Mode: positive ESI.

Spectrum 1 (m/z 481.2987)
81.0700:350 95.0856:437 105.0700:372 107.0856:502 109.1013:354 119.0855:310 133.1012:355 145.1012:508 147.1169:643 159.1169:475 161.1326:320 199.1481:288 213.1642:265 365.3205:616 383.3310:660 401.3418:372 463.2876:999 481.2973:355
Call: The ion is C27H45O5S+. Class: Steroids and steroid derivatives. Elutes at 308 s.
Peak assignments: 81.0700: C6H9+; 95.0856: C7H11+; 105.0700: C8H9+; 107.0856: C8H11+; 109.1013: C8H13+; 119.0855: C9H11+; 133.1012: C10H13+; 145.1012: C11H13+; 147.1169: C11H15+; 159.1169: C12H15+; 161.1326: C12H17+; 199.1481: C15H19+; 213.1642: C16H21+; 383.3310: C27H43O+ (H2O4S lost); 401.3418: C27H45O2+ (SO3 lost); 463.2876: C27H43O4S+ (H2O lost); 481.2973: C27H45O5S+ (precursor)

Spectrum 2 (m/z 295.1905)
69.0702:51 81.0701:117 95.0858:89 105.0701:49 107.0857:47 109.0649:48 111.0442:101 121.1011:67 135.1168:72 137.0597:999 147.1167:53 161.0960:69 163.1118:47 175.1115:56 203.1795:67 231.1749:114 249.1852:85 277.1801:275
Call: The ion is C17H27O4+. Elutes at 303 s.
Peak assignments: 69.0702: C5H9+; 81.0701: C6H9+; 95.0858: C7H11+; 105.0701: C8H9+ (C9H18O4 lost); 107.0857: C8H11+ (C9H16O4 lost); 109.0649: C7H9O+ (C10H18O3 lost); 111.0442: C6H7O2+ (C11H20O2 lost); 121.1011: C9H13+ (C8H14O4 lost); 135.1168: C10H15+ (C7H12O4 lost); 137.0597: C8H9O2+ (C9H18O2 lost); 147.1167: C11H15+ (C6H12O4 lost); 161.0960: C11H13O+ (C6H14O3 lost); 163.1118: C11H15O+ (C6H12O3 lost); 175.1115: C12H15O+ (C5H12O3 lost); 203.1795: C15H23+ (C2H4O4 lost); 231.1749: C16H23O+ (CH2O2 + H2O lost); 249.1852: C16H25O2+ (CH2O2 lost); 277.1801: C17H25O3+ (H2O lost)

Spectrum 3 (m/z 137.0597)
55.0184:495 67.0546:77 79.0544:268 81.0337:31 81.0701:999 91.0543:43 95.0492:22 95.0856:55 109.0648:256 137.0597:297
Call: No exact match. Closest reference: 4-Methylcatechol, Cc1ccc(O)c(O)c1 ([M+H]+ 125.0597), shifted by +12.0000 (+C). That gives C8H8O2 ([M+H]+). Treat the relationship as a lead only. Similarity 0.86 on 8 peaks. Co-elutes with scan 2, which gives this ion as a fragment: possibly formed in the source. Elutes at 303 s.
Peak assignments: 55.0184: C3H3O+ (C5H6O lost); 67.0546: C5H7+ (C3H2O2 lost); 79.0544: C6H7+ (C2H2O2 lost); 81.0337: C5H5O+ (C3H4O lost); 81.0701: C6H9+ (C2O2 lost); 91.0543: C7H7+ (CH2O2 lost); 95.0492: C6H7O+ (C2H2O lost); 109.0648: C7H9O+ (CO lost); 137.0597: C8H9O2+ (precursor)

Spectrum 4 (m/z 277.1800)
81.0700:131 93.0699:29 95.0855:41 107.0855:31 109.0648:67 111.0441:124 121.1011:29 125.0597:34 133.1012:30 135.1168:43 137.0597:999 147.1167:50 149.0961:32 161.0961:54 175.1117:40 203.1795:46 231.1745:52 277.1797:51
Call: The ion is C17H25O3+. Possibly an in-source product of scan 2. Elutes at 301 s.
Peak assignments: 81.0700: C6H9+ (C11H16O3 lost); 95.0855: C7H11+ (C10H14O3 lost); 109.0648: C7H9O+ (C10H16O2 lost); 111.0441: C6H7O2+ (C11H18O lost); 135.1168: C10H15+ (C7H10O3 lost); 137.0597: C8H9O2+ (C9H16O lost); 147.1167: C11H15+ (C6H10O3 lost); 161.0961: C11H13O+ (C6H12O2 lost); 175.1117: C12H15O+ (C5H10O2 lost); 203.1795: C15H23+ (C2H2O3 lost); 231.1745: C16H23O+ (CH2O2 lost); 277.1797: C17H25O3+ (precursor)

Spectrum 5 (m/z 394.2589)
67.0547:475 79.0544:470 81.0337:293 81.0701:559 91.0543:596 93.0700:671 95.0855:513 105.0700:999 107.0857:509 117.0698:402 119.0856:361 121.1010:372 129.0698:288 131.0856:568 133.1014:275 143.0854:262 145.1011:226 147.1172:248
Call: The ion is C22H36NO5+. Elutes at 324 s.
Peak assignments: 67.0547: C5H7+; 79.0544: C6H7+; 81.0337: C5H5O+; 81.0701: C6H9+; 91.0543: C7H7+; 93.0700: C7H9+; 95.0855: C7H11+; 105.0700: C8H9+; 107.0857: C8H11+; 117.0698: C9H9+; 119.0856: C9H11+; 121.1010: C9H13+; 129.0698: C10H9+; 131.0856: C10H11+; 133.1014: C10H13+; 143.0854: C11H11+; 145.1011: C11H13+; 147.1172: C11H15+

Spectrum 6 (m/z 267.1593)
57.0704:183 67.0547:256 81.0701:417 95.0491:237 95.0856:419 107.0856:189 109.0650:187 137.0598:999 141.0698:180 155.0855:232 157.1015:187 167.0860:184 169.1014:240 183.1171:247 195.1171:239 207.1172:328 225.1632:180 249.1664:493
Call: The ion is C15H23O4+. Elutes at 309 s.
Peak assignments: 57.0704: C4H9+; 67.0547: C5H7+; 81.0701: C6H9+ (C9H14O4 lost); 95.0491: C6H7O+ (C9H16O3 lost); 95.0856: C7H11+ (C8H12O4 lost); 107.0856: C8H11+ (C7H12O4 lost); 109.0650: C7H9O+ (C8H14O3 lost); 137.0598: C8H9O2+ (C7H14O2 lost); 141.0698: C11H9+ (C4H14O4 lost); 155.0855: C12H11+ (C3H12O4 lost); 157.1015: C12H13+ (C3H10O4 lost); 167.0860: C13H11+ (C2H12O4 lost); 169.1014: C13H13+ (C2H10O4 lost); 183.1171: C14H15+ (CH8O4 lost); 195.1171: C15H15+ (H8O4 lost)

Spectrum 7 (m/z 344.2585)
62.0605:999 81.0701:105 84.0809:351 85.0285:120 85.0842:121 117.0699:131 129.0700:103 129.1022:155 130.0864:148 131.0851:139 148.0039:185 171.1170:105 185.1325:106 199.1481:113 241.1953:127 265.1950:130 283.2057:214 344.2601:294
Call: Fragments are those of a N-acylethanolamine. Mass fits NAE 20:6, C22H33NO2, as [M+H]+. Elutes at 318 s.
Peak assignments: 62.0605: C2H8NO+; 81.0701: C6H9+; 84.0809: C5H10N+; 85.0285: C4H5O2+; 117.0699: C9H9+; 129.0700: C10H9+; 130.0864: C6H12NO2+; 131.0851: C10H11+; 171.1170: C13H15+ (C9H19NO2 lost); 185.1325: C14H17+ (C8H17NO2 lost); 199.1481: C15H19+ (C7H15NO2 lost); 241.1953: C18H25+ (C4H9NO2 lost); 265.1950: C20H25+ (C2H9NO2 lost); 283.2057: C20H27O+ (C2H7NO lost); 344.2601: C22H34NO2+ (precursor)

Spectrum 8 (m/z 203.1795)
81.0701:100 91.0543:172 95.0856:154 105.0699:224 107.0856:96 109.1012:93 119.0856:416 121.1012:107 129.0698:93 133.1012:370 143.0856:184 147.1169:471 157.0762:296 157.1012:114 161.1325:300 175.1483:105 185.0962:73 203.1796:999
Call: The ion is C15H23+. Elutes at 303 s.
Peak assignments: 81.0701: C6H9+ (C9H14 lost); 91.0543: C7H7+ (C8H16 lost); 95.0856: C7H11+ (C8H12 lost); 105.0699: C8H9+ (C7H14 lost); 107.0856: C8H11+ (C7H12 lost); 109.1012: C8H13+ (C7H10 lost); 119.0856: C9H11+ (C6H12 lost); 121.1012: C9H13+ (C6H10 lost); 133.1012: C10H13+ (C5H10 lost); 147.1169: C11H15+ (C4H8 lost); 161.1325: C12H17+ (C3H6 lost); 175.1483: C13H19+ (C2H4 lost); 203.1796: C15H23+ (precursor)

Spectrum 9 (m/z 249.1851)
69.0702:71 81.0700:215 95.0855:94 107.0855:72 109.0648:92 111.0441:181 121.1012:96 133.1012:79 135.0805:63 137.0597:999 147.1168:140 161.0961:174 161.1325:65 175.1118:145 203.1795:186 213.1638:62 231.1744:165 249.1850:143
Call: The ion is C16H25O2+. Elutes at 302 s.
Peak assignments: 69.0702: C5H9+ (C11H16O2 lost); 81.0700: C6H9+ (C10H16O2 lost); 95.0855: C7H11+ (C9H14O2 lost); 107.0855: C8H11+ (C8H14O2 lost); 109.0648: C7H9O+ (C9H16O lost); 111.0441: C6H7O2+ (C10H18 lost); 121.1012: C9H13+ (C7H12O2 lost); 133.1012: C10H13+ (C6H12O2 lost); 135.0805: C9H11O+ (C7H14O lost); 137.0597: C8H9O2+ (C8H16 lost); 147.1168: C11H15+ (C5H10O2 lost); 161.0961: C11H13O+ (C5H12O lost); 161.1325: C12H17+ (C4H8O2 lost); 175.1118: C12H15O+ (C4H10O lost); 203.1795: C15H23+ (CH2O2 lost); 213.1638: C16H21+ (2 H2O lost); 231.1744: C16H23O+ (H2O lost); 249.1850: C16H25O2+ (precursor)

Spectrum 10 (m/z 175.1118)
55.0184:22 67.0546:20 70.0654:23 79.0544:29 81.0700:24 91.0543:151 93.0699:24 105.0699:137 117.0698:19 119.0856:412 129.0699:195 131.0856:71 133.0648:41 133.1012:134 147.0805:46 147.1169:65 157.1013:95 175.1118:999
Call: The ion is C12H15O+. Elutes at 311 s.
Peak assignments: 55.0184: C3H3O+ (C9H12 lost); 67.0546: C5H7+ (C7H8O lost); 79.0544: C6H7+ (C6H8O lost); 81.0700: C6H9+ (C6H6O lost); 91.0543: C7H7+ (C5H8O lost); 93.0699: C7H9+ (C5H6O lost); 105.0699: C8H9+ (C4H6O lost); 117.0698: C9H9+ (C3H6O lost); 119.0856: C9H11+ (C3H4O lost); 129.0699: C10H9+ (C2H6O lost); 131.0856: C10H11+ (C2H4O lost); 133.0648: C9H9O+ (C3H6 lost); 133.1012: C10H13+ (C2H2O lost); 147.0805: C10H11O+ (C2H4 lost); 147.1169: C11H15+ (CO lost); 157.1013: C12H13+ (H2O lost); 175.1118: C12H15O+ (precursor)

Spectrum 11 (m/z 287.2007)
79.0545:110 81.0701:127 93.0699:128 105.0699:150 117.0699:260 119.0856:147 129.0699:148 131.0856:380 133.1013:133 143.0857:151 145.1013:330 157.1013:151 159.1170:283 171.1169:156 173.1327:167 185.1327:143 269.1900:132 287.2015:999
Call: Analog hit: FA 20:5;O | [M+H-H2O]+ | delta -14.0157 | -CH2. Ion formula C19H27O2+. Treat the relationship as a lead only. Elutes at 324 s.
Peak assignments: 79.0545: C6H7+; 81.0701: C6H9+; 93.0699: C7H9+ (C12H18O2 lost); 105.0699: C8H9+ (C11H18O2 lost); 117.0699: C9H9+ (C10H18O2 lost); 119.0856: C9H11+ (C10H16O2 lost); 129.0699: C10H9+ (C9H18O2 lost); 131.0856: C10H11+ (C9H16O2 lost); 133.1013: C10H13+ (C9H14O2 lost); 143.0857: C11H11+ (C8H16O2 lost); 145.1013: C11H13+ (C8H14O2 lost); 157.1013: C12H13+ (C7H14O2 lost); 159.1170: C12H15+ (C7H12O2 lost); 171.1169: C13H15+ (C6H12O2 lost); 173.1327: C13H17+ (C6H10O2 lost); 185.1327: C14H17+ (C5H10O2 lost); 269.1900: C19H25O+ (H2O lost); 287.2015: C19H27O2+ (precursor)

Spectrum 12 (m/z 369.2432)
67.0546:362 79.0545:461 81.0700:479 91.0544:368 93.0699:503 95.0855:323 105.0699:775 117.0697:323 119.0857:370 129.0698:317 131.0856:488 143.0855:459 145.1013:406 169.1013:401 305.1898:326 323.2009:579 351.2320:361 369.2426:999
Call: The ion is C24H33O3+. Class: Fatty Acyls. Elutes at 305 s.
Peak assignments: 67.0546: C5H7+; 79.0545: C6H7+; 81.0700: C6H9+; 91.0544: C7H7+; 93.0699: C7H9+; 95.0855: C7H11+; 105.0699: C8H9+; 117.0697: C9H9+; 119.0857: C9H11+; 129.0698: C10H9+; 131.0856: C10H11+; 143.0855: C11H11+; 145.1013: C11H13+; 169.1013: C13H13+; 305.1898: C22H25O+ (C2H8O2 lost); 323.2009: C22H27O2+ (C2H6O lost); 351.2320: C24H31O2+ (H2O lost); 369.2426: C24H33O3+ (precursor)

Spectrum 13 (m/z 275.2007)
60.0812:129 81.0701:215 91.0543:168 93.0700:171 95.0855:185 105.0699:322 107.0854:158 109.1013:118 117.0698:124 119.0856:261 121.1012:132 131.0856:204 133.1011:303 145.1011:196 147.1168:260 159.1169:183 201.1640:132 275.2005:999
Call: The ion is C18H27O2+. Class: Fatty Acyls. Elutes at 314 s.
Peak assignments: 81.0701: C6H9+ (C12H18O2 lost); 91.0543: C7H7+ (C11H20O2 lost); 93.0700: C7H9+ (C11H18O2 lost); 95.0855: C7H11+ (C11H16O2 lost); 105.0699: C8H9+ (C10H18O2 lost); 107.0854: C8H11+ (C10H16O2 lost); 109.1013: C8H13+ (C10H14O2 lost); 117.0698: C9H9+ (C9H18O2 lost); 119.0856: C9H11+ (C9H16O2 lost); 121.1012: C9H13+ (C9H14O2 lost); 131.0856: C10H11+ (C8H16O2 lost); 133.1011: C10H13+ (C8H14O2 lost); 145.1011: C11H13+ (C7H14O2 lost); 147.1168: C11H15+ (C7H12O2 lost); 159.1169: C12H15+ (C6H12O2 lost); 201.1640: C15H21+ (C3H6O2 lost); 275.2005: C18H27O2+ (precursor)

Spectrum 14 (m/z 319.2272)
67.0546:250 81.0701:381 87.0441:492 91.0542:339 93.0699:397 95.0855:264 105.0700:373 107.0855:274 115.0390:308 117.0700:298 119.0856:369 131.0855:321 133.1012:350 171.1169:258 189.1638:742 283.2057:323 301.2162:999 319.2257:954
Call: The ion is C20H31O3+. Elutes at 304 s.
Peak assignments: 67.0546: C5H7+; 81.0701: C6H9+; 87.0441: C4H7O2+; 91.0542: C7H7+; 93.0699: C7H9+; 95.0855: C7H11+; 105.0700: C8H9+; 107.0855: C8H11+; 115.0390: C5H7O3+; 117.0700: C9H9+; 119.0856: C9H11+; 131.0855: C10H11+ (C10H20O3 lost); 133.1012: C10H13+ (C10H18O3 lost); 171.1169: C13H15+ (C7H16O3 lost); 189.1638: C14H21+ (C6H10O3 lost); 283.2057: C20H27O+ (2 H2O lost); 301.2162: C20H29O2+ (H2O lost); 319.2257: C20H31O3+ (precursor)

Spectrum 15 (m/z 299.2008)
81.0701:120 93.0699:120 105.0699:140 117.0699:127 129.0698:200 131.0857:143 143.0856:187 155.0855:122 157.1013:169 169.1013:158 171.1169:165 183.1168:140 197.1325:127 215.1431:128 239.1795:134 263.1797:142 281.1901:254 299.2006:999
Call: The ion is C20H27O2+. Elutes at 310 s.
Peak assignments: 81.0701: C6H9+; 93.0699: C7H9+; 105.0699: C8H9+ (C12H18O2 lost); 117.0699: C9H9+ (C11H18O2 lost); 129.0698: C10H9+ (C10H18O2 lost); 131.0857: C10H11+ (C10H16O2 lost); 143.0856: C11H11+ (C9H16O2 lost); 155.0855: C12H11+ (C8H16O2 lost); 157.1013: C12H13+ (C8H14O2 lost); 169.1013: C13H13+ (C7H14O2 lost); 171.1169: C13H15+ (C7H12O2 lost); 183.1168: C14H15+ (C6H12O2 lost); 197.1325: C15H17+ (C5H10O2 lost); 215.1431: C15H19O+ (C5H8O lost); 239.1795: C18H23+ (C2H4O2 lost); 263.1797: C20H23+ (2 H2O lost); 281.1901: C20H25O+ (H2O lost); 299.2006: C20H27O2+ (precursor)

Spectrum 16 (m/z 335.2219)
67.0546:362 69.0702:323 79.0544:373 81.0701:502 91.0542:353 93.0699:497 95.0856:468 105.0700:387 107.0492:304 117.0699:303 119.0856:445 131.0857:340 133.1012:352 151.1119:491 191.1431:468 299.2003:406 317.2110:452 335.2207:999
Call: Likely formula C20H30O4 ([M+H]+, ion C20H31O4+). Elutes at 319 s.
Peak assignments: 67.0546: C5H7+; 69.0702: C5H9+; 79.0544: C6H7+; 81.0701: C6H9+; 91.0542: C7H7+; 93.0699: C7H9+; 95.0856: C7H11+; 105.0700: C8H9+; 107.0492: C7H7O+; 117.0699: C9H9+; 119.0856: C9H11+; 131.0857: C10H11+; 133.1012: C10H13+; 151.1119: C10H15O+ (C10H16O3 lost); 191.1431: C13H19O+ (C7H12O3 lost); 299.2003: C20H27O2+ (2 H2O lost); 317.2110: C20H29O3+ (H2O lost); 335.2207: C20H31O4+ (precursor)

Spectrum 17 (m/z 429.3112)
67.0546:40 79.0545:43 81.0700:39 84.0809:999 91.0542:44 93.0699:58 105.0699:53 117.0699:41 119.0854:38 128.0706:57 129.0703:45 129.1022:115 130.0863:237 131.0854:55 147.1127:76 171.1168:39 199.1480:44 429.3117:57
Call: Likely formula C26H40N2O3 ([M+H]+, ion C26H41N2O3+). Elutes at 310 s.
Peak assignments: 79.0545: C6H7+; 84.0809: C5H10N+; 91.0542: C7H7+; 93.0699: C7H9+; 105.0699: C8H9+; 117.0699: C9H9+; 128.0706: C6H10NO2+; 129.0703: C10H9+; 129.1022: C6H13N2O+; 130.0863: C6H12NO2+; 131.0854: C10H11+; 147.1127: C6H15N2O2+; 199.1480: C15H19+; 429.3117: C26H41N2O3+ (precursor)
Structure candidates for C26H40N2O3 [M+H]+, most likely first: CC(C=CC1=C(C)CCCC1(C)C)=CC=CC(C)=CC(=O)NC(CCCCN)C(=O)O, p=0.13; none of these, p=0.87

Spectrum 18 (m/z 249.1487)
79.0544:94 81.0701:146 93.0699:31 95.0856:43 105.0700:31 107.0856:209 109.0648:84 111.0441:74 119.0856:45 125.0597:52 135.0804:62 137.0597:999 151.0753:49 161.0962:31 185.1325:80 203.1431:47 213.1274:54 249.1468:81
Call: Likely formula C15H20O3 ([M+H]+, ion C15H21O3+). Elutes at 307 s.
Peak assignments: 79.0544: C6H7+ (C9H14O3 lost); 81.0701: C6H9+ (C9H12O3 lost); 95.0856: C7H11+ (C8H10O3 lost); 107.0856: C8H11+ (C7H10O3 lost); 109.0648: C7H9O+ (C8H12O2 lost); 111.0441: C6H7O2+ (C9H14O lost); 119.0856: C9H11+ (C6H10O3 lost); 125.0597: C7H9O2+ (C8H12O lost); 135.0804: C9H11O+ (C6H10O2 lost); 137.0597: C8H9O2+ (C7H12O lost); 151.0753: C9H11O2+ (C6H10O lost); 185.1325: C14H17+ (CH2O2 + H2O lost); 203.1431: C14H19O+ (CH2O2 lost); 213.1274: C15H17O+ (2 H2O lost); 249.1468: C15H21O3+ (precursor)

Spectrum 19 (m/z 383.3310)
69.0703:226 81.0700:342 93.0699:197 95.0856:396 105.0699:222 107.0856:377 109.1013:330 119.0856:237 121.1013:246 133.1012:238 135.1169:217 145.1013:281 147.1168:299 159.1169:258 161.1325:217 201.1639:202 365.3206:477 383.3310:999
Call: The ion is C27H43O+. Class: Steroids and steroid derivatives. Elutes at 307 s.
Peak assignments: 69.0703: C5H9+; 81.0700: C6H9+; 93.0699: C7H9+; 95.0856: C7H11+; 105.0699: C8H9+; 107.0856: C8H11+; 109.1013: C8H13+; 119.0856: C9H11+; 121.1013: C9H13+; 133.1012: C10H13+; 135.1169: C10H15+; 145.1013: C11H13+; 147.1168: C11H15+; 159.1169: C12H15+; 161.1325: C12H17+; 201.1639: C15H21+ (C12H22O lost); 365.3206: C27H41+ (H2O lost); 383.3310: C27H43O+ (precursor)

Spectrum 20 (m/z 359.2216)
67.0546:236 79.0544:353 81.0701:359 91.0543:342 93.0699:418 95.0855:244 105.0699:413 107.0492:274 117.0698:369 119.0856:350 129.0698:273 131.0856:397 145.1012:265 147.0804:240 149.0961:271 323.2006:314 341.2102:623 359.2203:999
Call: Likely formula C22H30O4 ([M+H]+, ion C22H31O4+). Elutes at 320 s.
Peak assignments: 67.0546: C5H7+; 79.0544: C6H7+; 81.0701: C6H9+; 91.0543: C7H7+; 93.0699: C7H9+; 95.0855: C7H11+; 105.0699: C8H9+; 107.0492: C7H7O+; 117.0698: C9H9+; 119.0856: C9H11+; 129.0698: C10H9+; 131.0856: C10H11+; 145.1012: C11H13+; 147.0804: C10H11O+; 149.0961: C10H13O+; 323.2006: C22H27O2+ (2 H2O lost); 341.2102: C22H29O3+ (H2O lost); 359.2203: C22H31O4+ (precursor)
Structure candidates for C22H30O4 [M+H]+, most likely first: Canrenoic acid, CC12CCC(=O)C=C1C=CC1C2CCC2(C)C1CCC2(O)CCC(=O)O, p=0.19; none of these, p=0.81

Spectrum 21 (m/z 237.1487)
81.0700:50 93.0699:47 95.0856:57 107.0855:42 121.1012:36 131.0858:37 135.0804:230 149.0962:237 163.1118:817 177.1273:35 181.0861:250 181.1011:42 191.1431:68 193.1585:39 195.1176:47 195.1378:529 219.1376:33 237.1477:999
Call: The ion is C14H21O3+. Elutes at 303 s.
Peak assignments: 81.0700: C6H9+ (C8H12O3 lost); 93.0699: C7H9+ (C7H12O3 lost); 95.0856: C7H11+ (C7H10O3 lost); 107.0855: C8H11+ (C6H10O3 lost); 121.1012: C9H13+ (C5H8O3 lost); 131.0858: C10H11+ (C4H10O3 lost); 135.0804: C9H11O+ (C5H10O2 lost); 149.0962: C10H13O+ (C4H8O2 lost); 163.1118: C11H15O+ (C3H6O2 lost); 177.1273: C12H17O+ (C2H4O2 lost); 181.0861: C10H13O3+ (C4H8 lost); 191.1431: C13H19O+ (CH2O2 lost); 193.1585: C13H21O+ (CO2 lost); 195.1378: C12H19O2+ (C2H2O lost); 219.1376: C14H19O2+ (H2O lost); 237.1477: C14H21O3+ (precursor)

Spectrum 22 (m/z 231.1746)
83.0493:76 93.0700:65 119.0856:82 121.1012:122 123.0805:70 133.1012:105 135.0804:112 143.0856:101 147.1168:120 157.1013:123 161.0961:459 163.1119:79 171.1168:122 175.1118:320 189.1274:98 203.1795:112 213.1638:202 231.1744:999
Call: The ion is C16H23O+. Elutes at 303 s.
Peak assignments: 83.0493: C5H7O+ (C11H16 lost); 93.0700: C7H9+ (C9H14O lost); 119.0856: C9H11+ (C7H12O lost); 121.1012: C9H13+ (C7H10O lost); 123.0805: C8H11O+ (C8H12 lost); 133.1012: C10H13+ (C6H10O lost); 135.0804: C9H11O+ (C7H12 lost); 143.0856: C11H11+ (C5H12O lost); 147.1168: C11H15+ (C5H8O lost); 157.1013: C12H13+ (C4H10O lost); 161.0961: C11H13O+ (C5H10 lost); 163.1119: C11H15O+ (C5H8 lost); 171.1168: C13H15+ (C3H8O lost); 175.1118: C12H15O+ (C4H8 lost); 189.1274: C13H17O+ (C3H6 lost); 203.1795: C15H23+ (CO lost); 213.1638: C16H21+ (H2O lost); 231.1744: C16H23O+ (precursor)

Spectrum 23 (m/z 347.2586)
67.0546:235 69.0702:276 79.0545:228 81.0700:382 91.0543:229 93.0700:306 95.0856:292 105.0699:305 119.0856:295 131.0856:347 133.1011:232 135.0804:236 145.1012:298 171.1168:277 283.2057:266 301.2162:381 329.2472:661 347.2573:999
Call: The ion is C22H35O3+. Elutes at 314 s.
Peak assignments: 67.0546: C5H7+; 69.0702: C5H9+; 79.0545: C6H7+; 81.0700: C6H9+; 91.0543: C7H7+; 93.0700: C7H9+; 95.0856: C7H11+; 105.0699: C8H9+; 119.0856: C9H11+; 131.0856: C10H11+; 133.1011: C10H13+; 135.0804: C9H11O+; 145.1012: C11H13+; 171.1168: C13H15+ (C9H20O3 lost); 283.2057: C20H27O+ (C2H8O2 lost); 301.2162: C20H29O2+ (C2H6O lost); 329.2472: C22H33O2+ (H2O lost); 347.2573: C22H35O3+ (precursor)

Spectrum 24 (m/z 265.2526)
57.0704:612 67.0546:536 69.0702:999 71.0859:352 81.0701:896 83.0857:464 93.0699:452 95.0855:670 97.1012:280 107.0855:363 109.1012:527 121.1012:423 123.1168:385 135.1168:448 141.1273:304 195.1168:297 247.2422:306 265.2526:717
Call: Lipid FA 18:1 (C18H34O2, [M+H-H2O]+), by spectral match. (fatty acid). Elutes at 304 s.
Peak assignments: 57.0704: C4H9+; 67.0546: C5H7+ (C13H26O lost); 69.0702: C5H9+ (C13H24O lost); 71.0859: C5H11+ (C13H22O lost); 81.0701: C6H9+ (C12H24O lost); 83.0857: C6H11+ (C12H22O lost); 93.0699: C7H9+ (C11H24O lost); 95.0855: C7H11+ (C11H22O lost); 97.1012: C7H13+ (C11H20O lost); 107.0855: C8H11+ (C10H22O lost); 109.1012: C8H13+ (C10H20O lost); 121.1012: C9H13+ (C9H20O lost); 123.1168: C9H15+ (C9H18O lost); 135.1168: C10H15+ (C8H18O lost); 247.2422: C18H31+ (H2O lost); 265.2526: C18H33O+ (precursor)

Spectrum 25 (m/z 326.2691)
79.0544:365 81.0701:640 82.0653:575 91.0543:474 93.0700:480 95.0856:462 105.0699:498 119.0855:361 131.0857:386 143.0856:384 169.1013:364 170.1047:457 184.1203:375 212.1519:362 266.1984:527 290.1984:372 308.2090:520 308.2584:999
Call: Tentative composition C19H36NO3+. Elutes at 322 s.
Peak assignments: 79.0544: C6H7+; 81.0701: C6H9+; 82.0653: C5H8N+; 91.0543: C7H7+; 93.0700: C7H9+; 95.0856: C7H11+; 105.0699: C8H9+; 119.0855: C9H11+; 131.0857: C10H11+ (C9H25NO3 lost); 143.0856: C11H11+ (C8H25NO3 lost); 169.1013: C13H13+ (C6H23NO3 lost); 308.2584: C19H34NO2+ (H2O lost)

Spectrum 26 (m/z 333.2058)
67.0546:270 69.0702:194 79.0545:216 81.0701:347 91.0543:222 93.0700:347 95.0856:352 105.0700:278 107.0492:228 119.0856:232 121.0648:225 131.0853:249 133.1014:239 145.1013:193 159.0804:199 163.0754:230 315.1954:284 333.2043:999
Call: The ion is C20H29O4+. Elutes at 322 s.
Peak assignments: 67.0546: C5H7+; 69.0702: C5H9+; 79.0545: C6H7+; 81.0701: C6H9+; 91.0543: C7H7+; 93.0700: C7H9+; 95.0856: C7H11+; 105.0700: C8H9+; 107.0492: C7H7O+; 119.0856: C9H11+; 121.0648: C8H9O+; 131.0853: C10H11+; 133.1014: C10H13+; 145.1013: C11H13+ (C9H16O4 lost); 159.0804: C11H11O+ (C9H18O3 lost); 163.0754: C10H11O2+ (C10H18O2 lost); 315.1954: C20H27O3+ (H2O lost); 333.2043: C20H29O4+ (precursor)

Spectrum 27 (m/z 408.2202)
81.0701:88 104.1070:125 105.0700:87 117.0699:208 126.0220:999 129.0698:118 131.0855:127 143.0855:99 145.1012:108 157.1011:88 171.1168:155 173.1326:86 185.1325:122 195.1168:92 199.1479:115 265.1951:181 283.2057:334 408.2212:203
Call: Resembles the [M+H]+ spectrum of FA 20:5 amide of taurine (m/z 410.2360); the precursor differs by -H2. Likely C22H33NO4S, observed as [M+H]+. Likely change: two fewer hydrogens (one more ring or double bond). The link is tentative. Elutes at 302 s.
Peak assignments: 81.0701: C6H9+; 105.0700: C8H9+; 117.0699: C9H9+; 126.0220: C2H8NO3S+; 129.0698: C10H9+; 131.0855: C10H11+; 143.0855: C11H11+; 145.1012: C11H13+; 157.1011: C12H13+; 171.1168: C13H15+; 173.1326: C13H17+; 185.1325: C14H17+; 195.1168: C15H15+; 199.1479: C15H19+; 265.1951: C20H25+ (C2H9NO4S lost); 283.2057: C20H27O+ (C2H7NO3S lost); 408.2212: C22H34NO4S+ (precursor)

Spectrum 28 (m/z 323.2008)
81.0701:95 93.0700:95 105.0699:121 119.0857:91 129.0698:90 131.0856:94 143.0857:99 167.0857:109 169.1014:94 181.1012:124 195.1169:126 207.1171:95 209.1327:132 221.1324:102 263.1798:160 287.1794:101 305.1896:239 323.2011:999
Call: The ion is C22H27O2+. Elutes at 308 s.
Peak assignments: 81.0701: C6H9+; 93.0700: C7H9+; 105.0699: C8H9+; 119.0857: C9H11+; 129.0698: C10H9+ (C12H18O2 lost); 131.0856: C10H11+ (C12H16O2 lost); 143.0857: C11H11+ (C11H16O2 lost); 167.0857: C13H11+ (C9H16O2 lost); 169.1014: C13H13+ (C9H14O2 lost); 181.1012: C14H13+ (C8H14O2 lost); 195.1169: C15H15+ (C7H12O2 lost); 207.1171: C16H15+ (C6H12O2 lost); 209.1327: C16H17+ (C6H10O2 lost); 221.1324: C17H17+ (C5H10O2 lost); 263.1798: C20H23+ (C2H4O2 lost); 287.1794: C22H23+ (2 H2O lost); 305.1896: C22H25O+ (H2O lost); 323.2011: C22H27O2+ (precursor)

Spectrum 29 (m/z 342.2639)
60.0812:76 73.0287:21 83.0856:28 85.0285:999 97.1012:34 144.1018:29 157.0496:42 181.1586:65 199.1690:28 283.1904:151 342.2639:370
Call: acylcarnitine; CAR 12:1; C19H35NO4; [M+H]+. Elutes at 305 s.
Peak assignments: 60.0812: C3H10N+; 85.0285: C4H5O2+; 157.0496: C7H9O4+ (C12H27N lost); 181.1586: C12H21O+ (C7H15NO3 lost); 283.1904: C16H27O4+ (C3H9N lost); 342.2639: C19H36NO4+ (precursor)

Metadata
Source given for the study: environmental samples
Instrument: Q Exactive
Preparation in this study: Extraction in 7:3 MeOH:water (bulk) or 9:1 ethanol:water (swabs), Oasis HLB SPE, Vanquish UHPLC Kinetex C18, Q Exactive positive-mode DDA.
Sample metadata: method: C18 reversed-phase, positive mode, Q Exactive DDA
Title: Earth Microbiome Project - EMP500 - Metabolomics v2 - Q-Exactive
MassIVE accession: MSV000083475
